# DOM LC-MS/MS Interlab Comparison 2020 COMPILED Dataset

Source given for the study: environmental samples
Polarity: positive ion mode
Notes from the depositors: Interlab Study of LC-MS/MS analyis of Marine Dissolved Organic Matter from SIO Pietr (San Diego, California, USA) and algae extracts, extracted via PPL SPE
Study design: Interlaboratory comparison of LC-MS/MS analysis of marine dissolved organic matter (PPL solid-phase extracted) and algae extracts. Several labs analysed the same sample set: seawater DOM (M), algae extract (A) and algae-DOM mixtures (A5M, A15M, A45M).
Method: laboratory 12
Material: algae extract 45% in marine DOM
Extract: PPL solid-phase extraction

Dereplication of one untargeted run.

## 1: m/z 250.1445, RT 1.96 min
70.066 0.04 "C4H8N+", 72.082 0.07 "C4H10N+", 84.045 0.05 "C4H6NO+", 84.082 0.03 "C5H10N+", 86.097 0.03 "C5H12N+", 101.060 0.03 "C5H9O2+", 123.081 0.03, 126.056 0.04 "C6H8NO2+", 138.055 0.03 "C7H8NO2+", 180.102 0.06 "C10H14NO2+ (C4H6O lost)", 204.103 0.04 "C12H14NO2+ (C2H6O lost)", 206.118 0.03 "C12H16NO2+ (C2H4O lost)", 218.103 0.04, 232.097 0.04, 232.134 0.03 "C14H18NO2+ (H2O lost)", 233.093 0.06, 233.129 0.05, 250.145 1.00 "C14H20NO3+ precursor"
Which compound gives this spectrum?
The ion is C14H20NO3+.

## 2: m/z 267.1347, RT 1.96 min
70.066 0.06 "C4H8N+", 83.050 0.04 "C5H7O+", 84.082 0.04 "C5H10N+", 86.098 0.04 "C5H12N+", 120.081 0.87 "C8H10N+", 121.085 0.04, 136.062 0.08, 136.077 0.04 "C8H10NO+", 150.092 0.03 "C9H12NO+", 177.103 0.03, 179.083 0.04 "C9H11N2O2+ (C4H8O2 lost)", 205.099 0.05 "C11H13N2O2+ (C2H6O2 lost)", 208.098 0.04 "C11H14NO3+ (C2H5NO lost)", 249.088 0.07, 249.124 0.16 "C13H17N2O3+ (H2O lost)", 250.107 0.08, 250.147 0.05, 267.137 1.00 "C13H19N2O4+ precursor"
Best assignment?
Likely formula C13H18N2O4 ([M+H]+, ion C13H19N2O4+). Class: Carboxylic acids and derivatives.

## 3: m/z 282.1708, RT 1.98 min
74.061 0.10 "C3H8NO+", 83.050 0.04 "C5H7O+", 100.076 0.03 "C5H10NO+", 111.045 0.20 "C6H7O2+", 120.081 0.06 "C8H10N+", 136.076 0.05 "C8H10NO+", 152.071 0.03 "C8H10NO2+", 182.082 0.05 "C9H12NO3+", 221.094 0.03, 223.110 0.02, 237.089 0.03, 237.124 0.04, 263.104 0.03, 264.087 0.03, 264.124 0.03, 264.159 0.05, 265.120 0.09, 282.172 1.00 "C15H24NO4+ precursor"
What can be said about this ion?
The ion is C15H24NO4+.

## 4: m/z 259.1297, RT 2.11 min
70.066 0.69 "C4H8N+", 84.045 0.43 "C4H6NO+", 116.071 1.00 "C5H10NO2+", 122.061 0.20 "C7H8NO+", 130.087 0.78 "C6H12NO2+", 136.076 0.17 "C8H10NO+", 152.071 0.76 "C8H10NO2+", 154.087 0.43 "C8H12NO2+", 160.097 0.28 "C7H14NO3+ (C4H5NO2 lost)", 164.071 0.16 "C9H10NO2+ (C2H9NO3 lost)", 182.082 0.44 "C9H12NO3+ (C2H7NO2 lost)", 186.077 0.17 "C8H12NO4+ (C3H7NO lost)", 200.092 0.28 "C9H14NO4+ (C2H5NO lost)", 212.093 0.16 "C10H14NO4+ (CH5NO lost)", 214.108 0.99 "C10H16NO4+ (CH3NO lost)", 224.092 0.35 "C11H14NO4+ (H2O + NH3 lost)", 242.103 0.59 "C11H16NO5+ (NH3 lost)", 259.127 0.38
Which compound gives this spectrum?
The ion is C11H19N2O5+.

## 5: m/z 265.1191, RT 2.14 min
70.066 0.02 "C4H8N+", 83.050 0.02 "C5H7O+", 86.097 0.03 "C5H12N+", 178.087 0.02 "C10H12NO2+ (C3H5NO2 lost)", 179.083 0.02 "C9H11N2O2+ (C4H6O2 lost)", 202.087 0.02 "C12H12NO2+ (CH5NO2 lost)", 204.103 0.03 "C12H14NO2+ (CH3NO2 lost)", 206.118 0.03 "C12H16NO2+ (CHNO2 lost)", 219.113 0.03 "C12H15N2O2+ (CH2O2 lost)", 220.098 0.02 "C12H14NO3+ (CH3NO lost)", 220.134 0.02, 221.130 0.03 "C12H17N2O2+ (CO2 lost)", 229.098 0.02 "C13H13N2O2+ (2 H2O lost)", 246.113 0.02, 247.108 0.23 "C13H15N2O3+ (H2O lost)", 248.089 0.03, 248.130 0.03, 265.120 1.00 "C13H17N2O4+ precursor"
Annotation?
The ion is C13H17N2O4+.
